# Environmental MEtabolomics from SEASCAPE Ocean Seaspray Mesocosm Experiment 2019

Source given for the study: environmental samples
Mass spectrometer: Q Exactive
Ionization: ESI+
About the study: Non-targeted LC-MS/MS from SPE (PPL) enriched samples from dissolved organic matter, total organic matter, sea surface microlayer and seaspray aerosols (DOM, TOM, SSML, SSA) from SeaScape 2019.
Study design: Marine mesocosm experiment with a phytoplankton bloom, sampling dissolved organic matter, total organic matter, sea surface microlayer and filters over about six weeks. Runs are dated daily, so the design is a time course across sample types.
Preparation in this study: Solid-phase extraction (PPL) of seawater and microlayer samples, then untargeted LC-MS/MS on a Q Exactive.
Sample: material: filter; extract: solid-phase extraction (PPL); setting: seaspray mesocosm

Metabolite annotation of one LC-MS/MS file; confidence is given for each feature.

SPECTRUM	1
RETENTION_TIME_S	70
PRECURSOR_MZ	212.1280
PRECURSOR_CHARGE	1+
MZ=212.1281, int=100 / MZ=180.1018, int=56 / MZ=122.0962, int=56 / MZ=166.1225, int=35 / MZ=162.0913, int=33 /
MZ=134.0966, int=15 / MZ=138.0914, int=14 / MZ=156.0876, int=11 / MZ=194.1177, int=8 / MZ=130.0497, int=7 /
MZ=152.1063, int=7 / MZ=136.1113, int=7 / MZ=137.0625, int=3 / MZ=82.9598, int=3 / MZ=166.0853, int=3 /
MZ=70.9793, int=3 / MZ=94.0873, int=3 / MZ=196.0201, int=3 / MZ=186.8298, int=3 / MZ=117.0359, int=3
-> Composition C11H18NO3+; not identified further. Estimated probability 1.00.
Assigned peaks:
122.0962: C8H12N+
130.0497: C5H8NO3+
134.0966: C9H12N+
136.1113: C9H14N+
138.0914: C8H12NO+
152.1063: C9H14NO+
162.0913: C10H12NO+
166.0853: C9H12NO2+
166.1225: C10H16NO+
180.1018: C10H14NO2+
194.1177: C11H16NO2+
212.1281: C11H18NO3+ (precursor)

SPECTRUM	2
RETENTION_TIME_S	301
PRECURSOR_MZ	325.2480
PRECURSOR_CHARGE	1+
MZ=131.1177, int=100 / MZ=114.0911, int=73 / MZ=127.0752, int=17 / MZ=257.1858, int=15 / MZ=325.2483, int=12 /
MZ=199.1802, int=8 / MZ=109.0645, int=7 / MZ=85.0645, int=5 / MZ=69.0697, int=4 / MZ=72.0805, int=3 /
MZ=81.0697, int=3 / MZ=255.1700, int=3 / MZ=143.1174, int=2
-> C18H33N2O3+; most likely C18H32N2O3 as [M+H]+. No structure assigned. Estimated probability 0.85.
Assigned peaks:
85.0645: C5H9O+
109.0645: C7H9O+
114.0911: C6H12NO+
127.0752: C7H11O2+
131.1177: C6H15N2O+
199.1802: C11H23N2O+
257.1858: C13H25N2O3+
325.2483: C18H33N2O3+ (precursor)

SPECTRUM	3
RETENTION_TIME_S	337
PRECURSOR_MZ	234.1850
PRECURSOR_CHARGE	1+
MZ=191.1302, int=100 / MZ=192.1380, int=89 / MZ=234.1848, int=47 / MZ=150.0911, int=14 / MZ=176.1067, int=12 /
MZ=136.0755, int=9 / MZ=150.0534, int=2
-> C15H24NO+; most likely C15H23NO as [M+H]+. No structure assigned. Estimated probability 0.98.
Assigned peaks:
136.0755: C8H10NO+
150.0911: C9H12NO+
176.1067: C11H14NO+
191.1302: C12H17NO+•
192.1380: C12H18NO+
234.1848: C15H24NO+ (precursor)

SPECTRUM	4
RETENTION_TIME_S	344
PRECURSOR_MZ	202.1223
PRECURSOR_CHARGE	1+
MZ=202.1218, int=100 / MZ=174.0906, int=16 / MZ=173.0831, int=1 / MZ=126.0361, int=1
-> Composition C13H16NO+; not identified further. Class: Quinolines and derivatives. Estimated probability 0.99.
Structure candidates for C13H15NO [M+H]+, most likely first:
6-ethoxy-2,4-dimethylquinoline, CCOc1ccc2nc(C)cc(C)c2c1 (0.26)
other (0.74)
Assigned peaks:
174.0906: C11H12NO+
202.1218: C13H16NO+ (precursor)

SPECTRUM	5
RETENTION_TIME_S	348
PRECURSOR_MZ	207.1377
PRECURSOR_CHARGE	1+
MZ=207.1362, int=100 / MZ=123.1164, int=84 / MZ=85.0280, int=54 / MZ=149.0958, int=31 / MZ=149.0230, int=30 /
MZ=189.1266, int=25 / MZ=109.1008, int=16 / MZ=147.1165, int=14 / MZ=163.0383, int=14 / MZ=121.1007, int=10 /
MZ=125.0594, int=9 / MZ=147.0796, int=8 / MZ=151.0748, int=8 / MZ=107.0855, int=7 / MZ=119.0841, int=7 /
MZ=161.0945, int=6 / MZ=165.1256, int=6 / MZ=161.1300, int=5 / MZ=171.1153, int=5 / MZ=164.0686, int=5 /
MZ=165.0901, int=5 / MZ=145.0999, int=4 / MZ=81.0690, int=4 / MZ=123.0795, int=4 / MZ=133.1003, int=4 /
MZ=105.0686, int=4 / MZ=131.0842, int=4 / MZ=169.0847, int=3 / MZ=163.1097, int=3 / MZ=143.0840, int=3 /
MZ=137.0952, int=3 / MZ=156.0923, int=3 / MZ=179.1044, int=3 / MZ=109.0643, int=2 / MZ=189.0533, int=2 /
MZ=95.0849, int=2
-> Composition C13H19O2+; not identified further. Estimated probability 0.99.
Assigned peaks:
81.0690: C6H9+
85.0280: C4H5O2+
107.0855: C8H11+
109.1008: C8H13+
121.1007: C9H13+
123.0795: C8H11O+
123.1164: C9H15+
125.0594: C7H9O2+
133.1003: C10H13+
145.0999: C11H13+
147.0796: C10H11O+
147.1165: C11H15+
149.0958: C10H13O+
151.0748: C9H11O2+
165.0901: C10H13O2+
189.1266: C13H17O+
207.1362: C13H19O2+ (precursor)

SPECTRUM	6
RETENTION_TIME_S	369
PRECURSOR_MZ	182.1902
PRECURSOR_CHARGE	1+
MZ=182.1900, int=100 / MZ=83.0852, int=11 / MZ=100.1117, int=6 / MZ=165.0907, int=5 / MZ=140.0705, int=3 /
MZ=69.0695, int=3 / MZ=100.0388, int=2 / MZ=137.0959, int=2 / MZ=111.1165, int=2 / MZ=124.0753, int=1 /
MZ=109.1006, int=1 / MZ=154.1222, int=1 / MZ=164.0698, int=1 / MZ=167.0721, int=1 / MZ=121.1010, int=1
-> Composition C12H24N+; not identified further. Class: Organonitrogen compounds. Estimated probability 0.99.
Assigned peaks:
69.0695: C5H9+
83.0852: C6H11+
100.1117: C6H14N+
109.1006: C8H13+
111.1165: C8H15+
182.1900: C12H24N+ (precursor)

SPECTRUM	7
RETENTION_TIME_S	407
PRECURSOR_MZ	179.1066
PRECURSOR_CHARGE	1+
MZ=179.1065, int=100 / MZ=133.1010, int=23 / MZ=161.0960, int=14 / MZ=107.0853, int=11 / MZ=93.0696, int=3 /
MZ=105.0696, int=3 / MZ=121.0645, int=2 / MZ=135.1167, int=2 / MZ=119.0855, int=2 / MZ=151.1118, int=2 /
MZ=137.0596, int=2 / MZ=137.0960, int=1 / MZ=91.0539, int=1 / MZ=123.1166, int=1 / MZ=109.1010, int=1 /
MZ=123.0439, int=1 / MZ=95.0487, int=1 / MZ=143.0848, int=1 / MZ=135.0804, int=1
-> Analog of Loliolide (CC1(C)CC(O)CC2(C)OC(=O)C=C12); mass difference -18.0106, -H2O. (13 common, 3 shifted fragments) That gives C11H15O2+. Probably water lost: an anhydro form, or an in-source dehydration ion of the same compound; the site is not known. The link is tentative.
Assigned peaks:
91.0539: C7H7+
93.0696: C7H9+
95.0487: C6H7O+
105.0696: C8H9+
107.0853: C8H11+
109.1010: C8H13+
119.0855: C9H11+
121.0645: C8H9O+
123.0439: C7H7O2+
123.1166: C9H15+
133.1010: C10H13+
135.0804: C9H11O+
135.1167: C10H15+
137.0596: C8H9O2+
137.0960: C9H13O+
143.0848: C11H11+
151.1118: C10H15O+
161.0960: C11H13O+
179.1065: C11H15O2+ (precursor)

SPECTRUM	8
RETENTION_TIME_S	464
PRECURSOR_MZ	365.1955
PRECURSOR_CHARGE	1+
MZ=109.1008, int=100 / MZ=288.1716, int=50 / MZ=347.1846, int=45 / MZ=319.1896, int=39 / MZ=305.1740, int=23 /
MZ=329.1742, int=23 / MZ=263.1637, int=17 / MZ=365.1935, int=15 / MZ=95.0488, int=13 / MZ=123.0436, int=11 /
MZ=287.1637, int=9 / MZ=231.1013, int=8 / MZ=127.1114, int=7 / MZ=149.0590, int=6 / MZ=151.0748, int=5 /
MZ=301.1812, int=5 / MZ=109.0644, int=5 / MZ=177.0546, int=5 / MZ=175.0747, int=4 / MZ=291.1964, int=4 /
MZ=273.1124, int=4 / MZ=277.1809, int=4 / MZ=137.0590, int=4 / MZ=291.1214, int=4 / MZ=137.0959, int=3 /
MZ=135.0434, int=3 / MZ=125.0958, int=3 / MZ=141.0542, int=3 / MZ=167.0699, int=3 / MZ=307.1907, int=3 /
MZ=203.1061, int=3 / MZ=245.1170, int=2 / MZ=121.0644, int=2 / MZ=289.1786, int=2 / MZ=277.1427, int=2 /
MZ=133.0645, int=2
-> C20H29O6+; most likely C20H28O6 as [M+H]+. No structure assigned. Estimated probability 0.81.
Assigned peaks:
95.0488: C6H7O+
109.0644: C7H9O+
109.1008: C8H13+
123.0436: C7H7O2+
127.1114: C8H15O+
137.0590: C8H9O2+
149.0590: C9H9O2+
151.0748: C9H11O2+
175.0747: C11H11O2+
177.0546: C10H9O3+
231.1013: C14H15O3+
263.1637: C16H23O3+
287.1637: C18H23O3+
288.1716: C18H24O3+•
305.1740: C18H25O4+
319.1896: C19H27O4+
329.1742: C20H25O4+
347.1846: C20H27O5+
365.1935: C20H29O6+ (precursor)

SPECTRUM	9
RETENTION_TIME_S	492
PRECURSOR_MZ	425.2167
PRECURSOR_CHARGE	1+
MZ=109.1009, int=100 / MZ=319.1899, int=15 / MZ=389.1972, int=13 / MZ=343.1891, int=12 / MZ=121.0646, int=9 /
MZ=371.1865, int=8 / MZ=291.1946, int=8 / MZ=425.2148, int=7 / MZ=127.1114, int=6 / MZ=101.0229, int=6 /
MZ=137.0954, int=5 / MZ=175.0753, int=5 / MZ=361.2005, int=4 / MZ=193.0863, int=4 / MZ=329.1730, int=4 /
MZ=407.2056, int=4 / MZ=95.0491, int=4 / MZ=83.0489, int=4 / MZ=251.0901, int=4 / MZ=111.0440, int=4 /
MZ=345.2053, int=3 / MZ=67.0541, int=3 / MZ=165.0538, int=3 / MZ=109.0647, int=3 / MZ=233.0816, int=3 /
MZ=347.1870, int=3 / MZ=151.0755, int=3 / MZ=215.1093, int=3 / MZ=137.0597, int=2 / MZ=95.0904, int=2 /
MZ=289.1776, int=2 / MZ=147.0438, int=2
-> Composition C22H33O8+; not identified further. Estimated probability 0.98.
Assigned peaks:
101.0229: C4H5O3+
109.1009: C8H13+
121.0646: C8H9O+
127.1114: C8H15O+
137.0954: C9H13O+
175.0753: C11H11O2+
193.0863: C11H13O3+
291.1946: C18H27O3+
319.1899: C19H27O4+
329.1730: C20H25O4+
343.1891: C21H27O4+
361.2005: C21H29O5+
407.2056: C22H31O7+
425.2148: C22H33O8+ (precursor)

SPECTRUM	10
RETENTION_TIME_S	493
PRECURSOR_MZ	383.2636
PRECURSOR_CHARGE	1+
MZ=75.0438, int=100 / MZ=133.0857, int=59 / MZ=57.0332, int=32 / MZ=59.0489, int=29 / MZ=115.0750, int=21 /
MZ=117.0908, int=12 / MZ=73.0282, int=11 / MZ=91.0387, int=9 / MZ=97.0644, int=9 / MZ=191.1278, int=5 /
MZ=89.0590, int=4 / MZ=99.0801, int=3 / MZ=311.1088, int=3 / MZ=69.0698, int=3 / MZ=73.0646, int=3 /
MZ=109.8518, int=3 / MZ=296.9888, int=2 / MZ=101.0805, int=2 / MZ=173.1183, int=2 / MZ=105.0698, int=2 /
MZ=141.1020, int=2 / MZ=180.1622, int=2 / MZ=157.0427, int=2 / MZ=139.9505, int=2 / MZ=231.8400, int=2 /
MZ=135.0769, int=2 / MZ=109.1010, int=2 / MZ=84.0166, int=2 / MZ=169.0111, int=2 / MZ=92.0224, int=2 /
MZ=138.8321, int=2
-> C18H39O8+; most likely C18H38O8 as [M+H]+. No structure assigned. Class: Organooxygen compounds. Estimated probability 0.83.
Assigned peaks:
57.0332: C3H5O+
59.0489: C3H7O+
73.0282: C3H5O2+
75.0438: C3H7O2+
91.0387: C3H7O3+
97.0644: C6H9O+
115.0750: C6H11O2+
117.0908: C6H13O2+
133.0857: C6H13O3+
191.1278: C9H19O4+

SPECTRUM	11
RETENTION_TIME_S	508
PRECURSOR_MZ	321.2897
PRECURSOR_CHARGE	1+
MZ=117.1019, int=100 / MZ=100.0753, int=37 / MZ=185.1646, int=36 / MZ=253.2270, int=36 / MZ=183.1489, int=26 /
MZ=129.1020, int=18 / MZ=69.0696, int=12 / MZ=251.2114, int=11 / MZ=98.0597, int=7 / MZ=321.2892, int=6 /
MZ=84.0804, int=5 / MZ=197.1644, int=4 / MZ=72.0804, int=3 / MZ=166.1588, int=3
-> Ion formula probably C20H37N2O+. Estimated probability 0.84.
Assigned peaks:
69.0696: C5H9+
84.0804: C5H10N+
98.0597: C5H8NO+
100.0753: C5H10NO+
117.1019: C5H13N2O+
129.1020: C6H13N2O+
183.1489: C10H19N2O+
185.1646: C10H21N2O+
251.2114: C15H27N2O+
253.2270: C15H29N2O+
321.2892: C20H37N2O+ (precursor)

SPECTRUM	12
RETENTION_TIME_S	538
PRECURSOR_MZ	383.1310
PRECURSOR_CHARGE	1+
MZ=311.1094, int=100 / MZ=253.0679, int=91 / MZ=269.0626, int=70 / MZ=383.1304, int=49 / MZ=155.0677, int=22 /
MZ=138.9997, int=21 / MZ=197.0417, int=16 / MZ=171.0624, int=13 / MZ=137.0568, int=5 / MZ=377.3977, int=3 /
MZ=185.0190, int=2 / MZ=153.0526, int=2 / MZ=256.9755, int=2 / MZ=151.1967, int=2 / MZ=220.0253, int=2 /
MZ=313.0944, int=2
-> C16H24NaO9+; most likely C16H24O9 as [M+Na]+. No structure assigned. Estimated probability 0.99.
Assigned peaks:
137.0568: C6H10NaO2+
138.9997: C4H4NaO4+
155.0677: C6H12NaO3+
171.0624: C6H12NaO4+
197.0417: C7H10NaO5+
253.0679: C10H14NaO6+
269.0626: C10H14NaO7+
311.1094: C13H20NaO7+
383.1304: C16H24NaO9+ (precursor)

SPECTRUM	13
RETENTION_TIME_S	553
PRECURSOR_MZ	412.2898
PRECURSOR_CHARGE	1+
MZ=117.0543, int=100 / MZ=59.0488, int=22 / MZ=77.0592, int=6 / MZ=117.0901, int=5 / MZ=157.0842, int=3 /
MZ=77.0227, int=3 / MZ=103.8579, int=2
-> C19H42NO8+; most likely C19H38O8 as [M+NH4]+. No structure assigned. Estimated probability 0.97.
Assigned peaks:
59.0488: C3H7O+
77.0592: C3H9O2+
117.0543: C5H9O3+
117.0901: C6H13O2+

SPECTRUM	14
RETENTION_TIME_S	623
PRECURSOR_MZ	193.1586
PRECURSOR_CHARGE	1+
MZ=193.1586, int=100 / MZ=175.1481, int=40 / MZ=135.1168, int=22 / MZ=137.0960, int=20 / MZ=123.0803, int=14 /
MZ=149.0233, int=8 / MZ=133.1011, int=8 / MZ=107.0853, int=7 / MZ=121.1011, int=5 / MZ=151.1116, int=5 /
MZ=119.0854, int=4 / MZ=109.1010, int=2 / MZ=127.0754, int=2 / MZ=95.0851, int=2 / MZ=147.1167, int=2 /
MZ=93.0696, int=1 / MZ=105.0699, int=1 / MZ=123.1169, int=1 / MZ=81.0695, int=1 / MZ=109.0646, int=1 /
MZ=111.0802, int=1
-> C13H21O+; most likely C13H20O as [M+H]+. No structure assigned. Estimated probability 0.80.
Structure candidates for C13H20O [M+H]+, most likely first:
beta-ionone, CC(=O)C=CC1=C(C)CCCC1(C)C (0.26)
other (0.74)
Assigned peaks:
95.0851: C7H11+
107.0853: C8H11+
109.1010: C8H13+
119.0854: C9H11+
121.1011: C9H13+
123.0803: C8H11O+
133.1011: C10H13+
135.1168: C10H15+
137.0960: C9H13O+
151.1116: C10H15O+
175.1481: C13H19+
193.1586: C13H21O+ (precursor)

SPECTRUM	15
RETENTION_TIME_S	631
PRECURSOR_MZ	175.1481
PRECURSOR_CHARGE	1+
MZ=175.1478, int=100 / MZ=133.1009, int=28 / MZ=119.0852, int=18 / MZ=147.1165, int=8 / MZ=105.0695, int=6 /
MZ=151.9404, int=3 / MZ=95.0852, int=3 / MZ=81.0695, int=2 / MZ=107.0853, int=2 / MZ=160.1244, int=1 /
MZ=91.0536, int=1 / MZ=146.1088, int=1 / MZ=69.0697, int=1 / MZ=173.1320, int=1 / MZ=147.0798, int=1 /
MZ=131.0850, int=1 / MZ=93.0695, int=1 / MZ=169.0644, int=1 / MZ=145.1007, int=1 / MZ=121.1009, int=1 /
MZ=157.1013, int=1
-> Composition C13H19+; not identified further. Estimated probability 1.00.
Structure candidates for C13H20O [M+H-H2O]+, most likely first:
2,5,5-trimethyl-1,3,6,7-tetrahydronaphthalen-2-ol, CC1(O)CC=C2C(=CCCC2(C)C)C1 (0.12)
CC1=CC2=CC(O)CC(C)(C)C2CC1 (in silico) (0.03)
other (0.85)
Assigned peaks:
81.0695: C6H9+
91.0536: C7H7+
95.0852: C7H11+
105.0695: C8H9+
107.0853: C8H11+
119.0852: C9H11+
133.1009: C10H13+
147.1165: C11H15+
175.1478: C13H19+ (precursor)

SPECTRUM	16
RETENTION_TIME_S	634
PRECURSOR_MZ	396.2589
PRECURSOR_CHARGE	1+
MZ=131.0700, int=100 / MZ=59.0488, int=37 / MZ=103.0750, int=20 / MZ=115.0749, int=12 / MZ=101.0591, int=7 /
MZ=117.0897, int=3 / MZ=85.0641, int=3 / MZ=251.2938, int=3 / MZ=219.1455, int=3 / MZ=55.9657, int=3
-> C18H38NO8+; most likely C18H34O8 as [M+NH4]+. No structure assigned. Estimated probability 0.92.
Assigned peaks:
59.0488: C3H7O+
101.0591: C5H9O2+
103.0750: C5H11O2+
115.0749: C6H11O2+
131.0700: C6H11O3+

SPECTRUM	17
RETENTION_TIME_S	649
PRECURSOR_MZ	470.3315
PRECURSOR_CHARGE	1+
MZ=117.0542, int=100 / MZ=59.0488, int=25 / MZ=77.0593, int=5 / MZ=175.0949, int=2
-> C22H48NO9+; most likely C22H44O9 as [M+NH4]+. No structure assigned. Estimated probability 0.92.
Assigned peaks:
59.0488: C3H7O+
77.0593: C3H9O2+
117.0542: C5H9O3+

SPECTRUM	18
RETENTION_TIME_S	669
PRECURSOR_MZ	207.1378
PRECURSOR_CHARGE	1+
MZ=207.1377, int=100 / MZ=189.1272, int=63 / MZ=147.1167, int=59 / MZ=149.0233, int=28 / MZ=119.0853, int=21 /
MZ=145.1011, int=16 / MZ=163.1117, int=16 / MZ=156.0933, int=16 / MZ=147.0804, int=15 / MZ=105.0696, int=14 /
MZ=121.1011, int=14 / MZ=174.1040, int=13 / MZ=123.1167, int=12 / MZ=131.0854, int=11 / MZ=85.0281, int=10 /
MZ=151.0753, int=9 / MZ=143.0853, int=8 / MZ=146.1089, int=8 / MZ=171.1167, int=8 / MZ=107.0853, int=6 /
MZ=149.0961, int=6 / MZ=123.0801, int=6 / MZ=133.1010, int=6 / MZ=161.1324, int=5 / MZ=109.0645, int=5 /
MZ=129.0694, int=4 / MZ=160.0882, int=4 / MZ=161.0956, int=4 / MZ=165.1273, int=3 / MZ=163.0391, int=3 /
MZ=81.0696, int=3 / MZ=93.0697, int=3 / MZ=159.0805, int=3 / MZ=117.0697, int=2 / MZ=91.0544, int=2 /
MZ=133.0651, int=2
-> Composition C13H19O2+; not identified further. Estimated probability 1.00.
Assigned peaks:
81.0696: C6H9+
85.0281: C4H5O2+
93.0697: C7H9+
105.0696: C8H9+
107.0853: C8H11+
109.0645: C7H9O+
119.0853: C9H11+
121.1011: C9H13+
123.0801: C8H11O+
123.1167: C9H15+
129.0694: C10H9+
131.0854: C10H11+
133.1010: C10H13+
143.0853: C11H11+
145.1011: C11H13+
146.1089: C11H14+•
147.0804: C10H11O+
147.1167: C11H15+
149.0961: C10H13O+
151.0753: C9H11O2+
156.0933: C12H12+•
159.0805: C11H11O+
161.0956: C11H13O+
161.1324: C12H17+
163.1117: C11H15O+
165.1273: C11H17O+
171.1167: C13H15+
174.1040: C12H14O+•
189.1272: C13H17O+
207.1377: C13H19O2+ (precursor)
